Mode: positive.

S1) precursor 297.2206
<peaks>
• 85.0648 (14.6%) [C5H9O+]
• 95.0854 (10.6%) [C7H11+]
• 107.0854 (9.5%) [C8H11+]
• 121.1010 (9.0%) [C9H13+]
• 171.1167 (17.7%) [C13H15+]
• 197.1323 (9.4%) [C15H17+]
• 241.1587 (9.6%) [C17H21O+ (loss of C4H8)]
• 253.1949 (9.5%) [C19H25+ (loss of C2H4O)]
• 279.2100 (15.8%) [C21H27+ (loss of H2O)]
• 297.2205 (100.0%) [C21H29O+ (precursor)]
</peaks>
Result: Ion formula C21H29O+; adduct and structure open. Class: Steroids and steroid derivatives. (p = 0.96). Observed at 4.8 min.

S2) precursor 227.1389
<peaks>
• 86.0599 (4.6%) [C4H8NO+]
• 90.9765 (3.0%)
• 91.0536 (2.5%)
• 91.9291 (2.8%)
• 97.0283 (14.8%) [C5H5O2+]
• 114.0547 (3.7%)
• 129.0652 (6.8%) [C5H9N2O2+ (loss of C6H10O)]
• 139.1111 (4.2%) [C9H15O+ (loss of C2H4N2O2)]
• 157.0607 (100.0%) [C6H9N2O3+ (loss of C5H10)]
</peaks>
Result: C11H19N2O3+; most likely C11H18N2O3 as [M+H]+. No structure assigned. Class: Azolidines. (p = 1.00). Observed at 5.0 min.
Possible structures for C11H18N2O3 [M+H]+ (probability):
pentobarbital, CCCC(C)C1(CC)C(=O)NC(=O)NC1=O (0.30)
5-ethyl-5-pentan-3-yl-1,3-diazinane-2,4,6-trione, CCC(CC)C1(CC)C(=O)NC(=O)NC1=O (0.07)
Amobarbital, CCC1(CCC(C)C)C(=O)N=C(O)NC1=O (0.04)
5-ethyl-5-(2-methylbutan-2-yl)-1,3-diazinane-2,4,6-trione, CCC(C)(C)C1(CC)C(=O)NC(=O)NC1=O (0.03)
other (0.56)

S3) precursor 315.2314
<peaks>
• 85.0648 (16.7%) [C5H9O+]
• 95.0854 (22.1%) [C7H11+]
• 107.0854 (12.6%) [C8H11+]
• 109.1010 (12.6%) [C8H13+]
• 119.0854 (14.8%) [C9H11+]
• 121.1011 (13.4%) [C9H13+]
• 147.1167 (20.3%) [C11H15+]
• 255.2103 (20.6%) [C19H27+ (loss of C2H4O2)]
• 297.2206 (25.4%) [C21H29O+ (loss of H2O)]
• 315.2313 (100.0%) [C21H31O2+ (precursor)]
</peaks>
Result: Ion formula C21H31O2+; adduct and structure open. Class: Steroids and steroid derivatives. (p = 1.00). Observed at 5.0 min.
Possible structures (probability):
5beta-pregn-11-ene-3,20-dione, CC(=O)C1CCC2C3CCC4CC(=O)CCC4(C)C3C=CC12C as [M+H]+ (0.37)
5beta-dihydrodeoxycorticosterone, CC12CCC(=O)CC1CCC1C2CCC2(C)C(C(=O)CO)CCC12 as [M+H-H2O]+ (0.04)
other (0.59)

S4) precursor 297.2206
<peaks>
• 85.0648 (79.4%) [C5H9O+]
• 95.0855 (15.7%) [C7H11+]
• 159.1164 (13.1%) [C12H15+]
• 171.1167 (12.9%) [C13H15+]
• 183.1166 (13.3%) [C14H15+]
• 197.1322 (11.5%) [C15H17+]
• 223.1476 (20.6%) [C17H19+ (loss of C4H10O)]
• 241.1588 (21.0%) [C17H21O+ (loss of C4H8)]
• 279.2100 (20.2%) [C21H27+ (loss of H2O)]
• 297.2203 (100.0%) [C21H29O+ (precursor)]
</peaks>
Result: Ion formula C21H29O+; adduct and structure open. (p = 0.96). Observed at 5.0 min.

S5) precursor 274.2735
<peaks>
• 70.0656 (1.7%)
• 88.0757 (10.1%)
• 95.0855 (2.7%) [C7H11+]
• 106.0861 (6.9%)
• 121.1015 (1.7%) [C9H13+]
• 135.1173 (1.6%) [C10H15+]
• 147.1168 (2.5%)
• 256.2597 (2.4%)
• 257.1899 (2.2%)
• 274.2734 (100.0%) [C16H36NO2+ (precursor)]
</peaks>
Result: Ion formula C16H36NO2+; adduct and structure open. (p = 1.00). Observed at 5.2 min.

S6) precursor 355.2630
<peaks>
• 145.1010 (59.7%) [C11H13+]
• 147.1167 (9.0%) [C11H15+]
• 149.1324 (24.7%) [C11H17+]
• 199.1479 (10.8%) [C15H19+]
• 215.1793 (8.7%) [C16H23+]
• 245.1533 (9.4%) [C16H21O2+]
• 309.2569 (100.0%) [C23H33+ (loss of CH2O2)]
• 310.2598 (14.0%)
• 337.2521 (13.7%) [C24H33O+ (loss of H2O)]
• 355.2628 (84.1%) [C24H35O2+ (precursor)]
</peaks>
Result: Ion formula C24H35O2+; adduct and structure open. Class: Steroids and steroid derivatives. (p = 1.00). Observed at 5.5 min.

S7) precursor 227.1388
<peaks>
• 90.9765 (12.9%)
• 97.0284 (13.4%) [C5H5O2+]
• 129.0655 (8.6%) [C5H9N2O2+ (loss of C6H10O)]
• 157.0606 (100.0%) [C6H9N2O3+ (loss of C5H10)]
</peaks>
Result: C11H19N2O3+; most likely C11H18N2O3 as [M+H]+. No structure assigned. (p = 1.00). Observed at 5.6 min.
Possible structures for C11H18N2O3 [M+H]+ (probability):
pentobarbital, CCCC(C)C1(CC)C(=O)NC(=O)NC1=O (0.30)
5-ethyl-5-pentan-3-yl-1,3-diazinane-2,4,6-trione, CCC(CC)C1(CC)C(=O)NC(=O)NC1=O (0.28)
Amobarbital, CCC1(CCC(C)C)C(=O)N=C(O)NC1=O (0.04)
5-ethyl-6-hydroxy-1-pentan-2-ylpyrimidine-2,4-dione, CCCC(C)n1c(O)c(CC)c(=O)[nH]c1=O (0.03)
other (0.35)

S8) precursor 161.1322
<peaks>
• 81.0700 (13.2%) [C6H9+ (loss of C6H8)]
• 83.1114 (2.9%)
• 91.0541 (14.2%) [C7H7+ (loss of C5H10)]
• 93.0700 (4.0%) [C7H9+ (loss of C5H8)]
• 105.0697 (40.7%) [C8H9+ (loss of C4H8)]
• 111.9682 (5.3%)
• 119.0855 (66.1%) [C9H11+ (loss of C3H6)]
• 119.9570 (5.8%)
• 133.1011 (29.1%) [C10H13+ (loss of C2H4)]
• 161.1324 (100.0%) [C12H17+ (precursor)]
</peaks>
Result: Ion formula C12H17+; adduct and structure open. (p = 1.00). Observed at 5.8 min.

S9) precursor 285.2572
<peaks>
• 81.0700 (24.5%) [C6H9+]
• 95.0855 (27.4%) [C7H11+]
• 109.1011 (27.0%) [C8H13+]
• 135.1168 (37.6%) [C10H15+]
• 149.1329 (22.4%) [C11H17+]
• 161.1322 (21.2%) [C12H17+]
• 175.1480 (24.3%) [C13H19+]
• 189.1636 (26.5%) [C14H21+ (loss of C7H12)]
• 203.1796 (21.4%) [C15H23+ (loss of C6H10)]
• 285.2573 (100.0%) [C21H33+ (precursor)]
</peaks>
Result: Ion formula C21H33+; adduct and structure open. Class: Steroids and steroid derivatives. (p = 1.00). Observed at 6.0 min.
Possible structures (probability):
pregnanediol, CC(O)C1CCC2C3CCC4CC(O)CCC4(C)C3CCC12C as [M+H-2H2O]+ (0.46)
5alpha-pregnene-3beta-ol, C=CC1CCC2C3CCC4CC(O)CCC4(C)C3CCC12C as [M+H-H2O]+ (0.04)
other (0.50)

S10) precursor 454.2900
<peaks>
• 57.0705 (16.7%) [C4H9+]
• 71.0861 (15.7%) [C5H11+]
• 81.0701 (4.2%) [C6H9+]
• 85.1015 (8.2%) [C6H13+]
• 95.0857 (16.1%) [C7H11+]
• 109.1012 (4.2%) [C8H13+]
• 313.2733 (100.0%) [C19H37O3+]
• 314.2785 (8.5%)
• 370.2536 (4.0%)
• 375.8860 (3.9%)
</peaks>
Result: Ion formula C21H45NO7P+; adduct and structure open. Class: Glycerophospholipids. (p = 1.00). Observed at 6.1 min.

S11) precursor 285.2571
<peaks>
• 81.0701 (20.0%) [C6H9+]
• 95.0856 (21.5%) [C7H11+]
• 121.1011 (10.6%) [C9H13+]
• 135.1166 (18.5%) [C10H15+]
• 149.1323 (17.2%) [C11H17+]
• 161.1323 (18.9%) [C12H17+]
• 163.1479 (19.2%) [C12H19+]
• 175.1479 (19.9%) [C13H19+]
• 203.1798 (10.5%) [C15H23+ (loss of C6H10)]
• 285.2568 (100.0%) [C21H33+ (precursor)]
</peaks>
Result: Ion formula C21H33+; adduct and structure open. Class: Steroids and steroid derivatives. (p = 1.00). Observed at 6.3 min.
Possible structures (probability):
pregnanediol, CC(O)C1CCC2C3CCC4CC(O)CCC4(C)C3CCC12C as [M+H-2H2O]+ (0.46)
5alpha-pregnene-3beta-ol, C=CC1CCC2C3CCC4CC(O)CCC4(C)C3CCC12C as [M+H-H2O]+ (0.04)
other (0.50)

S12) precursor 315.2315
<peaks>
• 81.0699 (37.1%) [C6H9+]
• 93.0697 (19.5%) [C7H9+]
• 95.0853 (20.1%) [C7H11+]
• 105.0699 (18.5%) [C8H9+]
• 107.0853 (25.0%) [C8H11+]
• 145.1008 (14.8%) [C11H13+]
• 149.1323 (16.2%) [C11H17+]
• 159.1170 (12.4%) [C12H15+]
• 279.2110 (11.0%) [C21H27+ (loss of 2 H2O)]
• 315.2314 (100.0%) [C21H31O2+ (precursor)]
</peaks>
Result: Ion formula C21H31O2+; adduct and structure open. Class: Steroids and steroid derivatives. (p = 1.00). Observed at 6.5 min.

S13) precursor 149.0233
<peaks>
• 65.0388 (6.1%) [C5H5+ (loss of C3O3)]
• 67.0545 (1.7%)
• 79.0543 (1.5%)
• 81.0695 (1.6%)
• 93.0334 (1.4%) [C6H5O+ (loss of C2O2)]
• 93.0698 (9.5%)
• 107.0857 (9.5%)
• 121.0282 (28.1%) [C7H5O2+ (loss of CO)]
• 121.1010 (6.8%)
• 149.0231 (100.0%) [C8H5O3+ (precursor)]
</peaks>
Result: Ion formula C8H5O3+; adduct and structure open. (p = 1.00). Observed at 6.7 min.

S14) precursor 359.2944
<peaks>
• 81.0699 (63.2%) [C6H9+]
• 93.0699 (29.2%) [C7H9+]
• 95.0855 (75.1%) [C7H11+]
• 107.0855 (39.2%) [C8H11+]
• 109.1011 (45.9%) [C8H13+]
• 121.1011 (62.4%) [C9H13+]
• 135.1167 (84.6%) [C10H15+]
• 149.1324 (62.4%) [C11H17+]
• 163.1481 (33.1%) [C12H19+]
• 359.2943 (100.0%) [C24H39O2+ (precursor)]
</peaks>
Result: Level 2: Lithocholic acid | C24H40O3 | [M+H-H2O]+ | CC(CCC(=O)O)C1CCC2C3CCC4CC(O)CCC4(C)C3CCC12C. Observed at 6.8 min.

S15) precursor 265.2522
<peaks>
• 69.0701 (65.0%) [C5H9+]
• 81.0701 (53.2%) [C6H9+]
• 83.0855 (48.4%) [C6H11+]
• 95.0855 (55.3%) [C7H11+]
• 97.1012 (55.9%) [C7H13+]
• 109.1011 (33.0%) [C8H13+]
• 121.1013 (35.4%) [C9H13+]
• 135.1162 (39.8%) [C10H15+]
• 247.2410 (40.8%) [C18H31+ (loss of H2O)]
• 265.2517 (100.0%) [C18H33O+ (precursor)]
</peaks>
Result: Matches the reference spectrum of FA 18:1: C18H34O2, ion [M+H-H2O]+. Double-bond position and branching are not determined. Observed at 6.8 min.

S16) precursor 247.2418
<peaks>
• 69.0701 (20.4%) [C5H9+]
• 81.0700 (27.2%) [C6H9+]
• 93.0698 (43.7%) [C7H9+]
• 95.0854 (36.6%) [C7H11+]
• 107.0855 (37.1%) [C8H11+]
• 121.1011 (50.1%) [C9H13+]
• 135.1168 (36.3%) [C10H15+]
• 149.1323 (41.8%) [C11H17+ (loss of C7H14)]
• 163.1481 (29.3%) [C12H19+ (loss of C6H12)]
• 247.2423 (100.0%) [C18H31+ (precursor)]
</peaks>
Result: Ion formula C18H31+; adduct and structure open. (p = 1.00). Observed at 6.8 min.

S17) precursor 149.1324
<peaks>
• 65.0390 (5.4%) [C5H5+ (loss of C6H12)]
• 67.0544 (8.1%) [C5H7+ (loss of C6H10)]
• 79.0544 (15.3%) [C6H7+ (loss of C5H10)]
• 81.0702 (33.6%) [C6H9+ (loss of C5H8)]
• 93.0698 (61.6%) [C7H9+ (loss of C4H8)]
• 107.0853 (55.0%) [C8H11+ (loss of C3H6)]
• 110.0839 (6.2%)
• 121.0284 (24.4%)
• 121.1012 (33.3%) [C9H13+ (loss of C2H4)]
• 149.1323 (100.0%) [C11H17+ (precursor)]
</peaks>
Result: Ion formula C11H17+; adduct and structure open. (p = 1.00). Observed at 6.9 min.

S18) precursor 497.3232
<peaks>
• 56.9656 (6.5%)
• 76.0718 (6.8%)
• 98.9841 (63.3%) [H4O4P+]
• 155.0103 (100.0%) [C3H8O5P+]
• 173.0209 (15.3%) [C3H10O6P+]
• 347.1667 (9.1%)
</peaks>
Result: Lipid LPG O-18:1 (C24H49O8P, [M+H]+); chains and positions are not fixed. (p = 0.91). Observed at 7.6 min.

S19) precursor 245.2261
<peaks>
• 95.0853 (25.6%) [C7H11+]
• 105.0697 (17.5%) [C8H9+]
• 119.0854 (21.4%) [C9H11+]
• 121.1011 (17.8%) [C9H13+]
• 133.1008 (35.2%) [C10H13+]
• 147.1168 (24.7%) [C11H15+ (loss of C7H14)]
• 161.1322 (29.6%) [C12H17+ (loss of C6H12)]
• 163.1487 (16.9%) [C12H19+ (loss of C6H10)]
• 175.1477 (27.9%) [C13H19+ (loss of C5H10)]
• 245.2260 (100.0%) [C18H29+ (precursor)]
</peaks>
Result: Ion formula C18H29+; adduct and structure open. (p = 1.00). Observed at 7.8 min.

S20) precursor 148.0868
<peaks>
• 80.0494 (2.4%) [C5H6N+ (loss of C3H4N2)]
• 93.0697 (4.5%) [C7H9+ (loss of CHN3)]
• 107.0855 (2.4%)
• 121.0283 (3.3%)
• 121.0758 (4.1%) [C7H9N2+ (loss of HCN)]
• 148.0867 (100.0%) [C8H10N3+ (precursor)]
</peaks>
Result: C8H10N3+; most likely C8H9N3 as [M+H]+. No structure assigned. (p = 0.92). Observed at 8.3 min.
Possible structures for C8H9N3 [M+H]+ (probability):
5,7-dimethyl-6H-pyrrolo[3,4-d]pyridazine, Cc1[nH]c(C)c2cnncc12 (0.11)
N-(5-prop-1-en-2-ylpyridazin-4-yl)methanimine, C=Nc1cnncc1C(=C)C (0.05)
other (0.84)

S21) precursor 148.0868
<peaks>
• 66.0342 (1.6%) [C4H4N+ (loss of C4H6N2)]
• 67.0834 (1.4%)
• 80.0380 (1.4%)
• 107.0599 (3.5%) [C6H7N2+ (loss of C2H3N)]
• 121.0286 (2.3%)
• 121.0759 (3.0%) [C7H9N2+ (loss of HCN)]
• 123.9640 (2.9%)
• 148.0867 (100.0%) [C8H10N3+ (precursor)]
</peaks>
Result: Ion formula C8H10N3+; adduct and structure open. (p = 1.00). Observed at 8.6 min.

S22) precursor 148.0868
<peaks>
• 80.0496 (1.8%) [C5H6N+ (loss of C3H4N2)]
• 80.9480 (2.3%)
• 107.0603 (6.4%) [C6H7N2+ (loss of C2H3N)]
• 108.0555 (2.1%) [C5H6N3+ (loss of C3H4)]
• 121.0758 (6.0%) [C7H9N2+ (loss of HCN)]
• 123.9637 (2.4%)
• 124.9676 (2.3%)
• 148.0867 (100.0%) [C8H10N3+ (precursor)]
</peaks>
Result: Ion formula C8H10N3+; adduct and structure open. (p = 1.00). Observed at 9.2 min.

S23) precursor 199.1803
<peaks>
• 74.0966 (100.0%) [C4H12N+]
• 81.9798 (3.5%)
• 92.9501 (4.0%)
• 100.0759 (35.2%) [C5H10NO+ (loss of C6H13N)]
• 117.9598 (33.1%)
• 135.9700 (8.6%)
• 148.9758 (4.1%)
• 158.1533 (6.0%) [C9H20NO+ (loss of C2H3N)]
• 194.8182 (4.6%)
• 199.1801 (30.1%) [C11H23N2O+ (precursor)]
</peaks>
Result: C11H23N2O+; most likely C11H22N2O as [M+H]+. No structure assigned. Class: Organic carbonic acids and derivatives. (p = 0.99). Observed at 9.3 min.
Possible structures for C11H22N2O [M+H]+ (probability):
3-cyclohexyl-1,1-diethylurea, CCN(CC)C(=O)NC1CCCCC1 (0.35)
other (0.65)

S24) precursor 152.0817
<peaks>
• 70.0656 (6.8%) [C4H8N+ (loss of C3H2N2O)]
• 70.9580 (6.7%)
• 88.0044 (8.7%)
• 109.0761 (8.6%) [C6H9N2+ (loss of HNCO)]
• 110.0712 (47.3%) [C5H8N3+ (loss of C2H2O)]
• 111.0557 (9.6%) [C5H7N2O+ (loss of C2H3N)]
• 111.0668 (7.3%)
• 111.9684 (8.4%)
• 124.0872 (24.1%) [C6H10N3+ (loss of CO)]
• 152.0811 (100.0%) [C7H10N3O+ (precursor)]
</peaks>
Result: Ion formula C7H10N3O+; adduct and structure open. (p = 1.00). Observed at 9.3 min.

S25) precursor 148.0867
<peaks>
• 107.0601 (3.9%) [C6H7N2+ (loss of C2H3N)]
• 108.0556 (4.9%) [C5H6N3+ (loss of C3H4)]
• 108.0679 (2.8%) [C6H8N2+•]
• 123.9644 (4.0%)
• 124.9683 (3.3%)
• 148.0867 (100.0%) [C8H10N3+ (precursor)]
</peaks>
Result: Ion formula C8H10N3+; adduct and structure open. (p = 0.99). Observed at 9.4 min.

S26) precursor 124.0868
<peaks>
• 83.0604 (5.7%) [C4H7N2+ (loss of C2H3N)]
• 84.0444 (3.5%)
• 84.0554 (1.3%) [C3H6N3+ (loss of C3H4)]
• 107.0602 (2.9%) [C6H7N2+ (loss of NH3)]
• 124.0868 (100.0%) [C6H10N3+ (precursor)]
</peaks>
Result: Ion formula C6H10N3+; adduct and structure open. Class: Diazines. (p = 1.00). Observed at 9.4 min.

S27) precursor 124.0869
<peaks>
• 83.0604 (5.9%) [C4H7N2+ (loss of C2H3N)]
• 84.0445 (4.3%)
• 84.0556 (0.8%) [C3H6N3+ (loss of C3H4)]
• 107.0602 (2.3%) [C6H7N2+ (loss of NH3)]
• 116.9720 (0.8%)
• 124.0869 (100.0%) [C6H10N3+ (precursor)]
</peaks>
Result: Ion formula C6H10N3+; adduct and structure open. (p = 1.00). Observed at 9.5 min.

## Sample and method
Sample origin: Rattus
Acquired on: Q Exactive
Preparation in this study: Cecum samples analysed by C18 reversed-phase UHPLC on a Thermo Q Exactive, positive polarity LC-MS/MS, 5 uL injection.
Material: cecum
Method: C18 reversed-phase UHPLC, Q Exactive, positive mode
Title: SEED - Rat Cecum
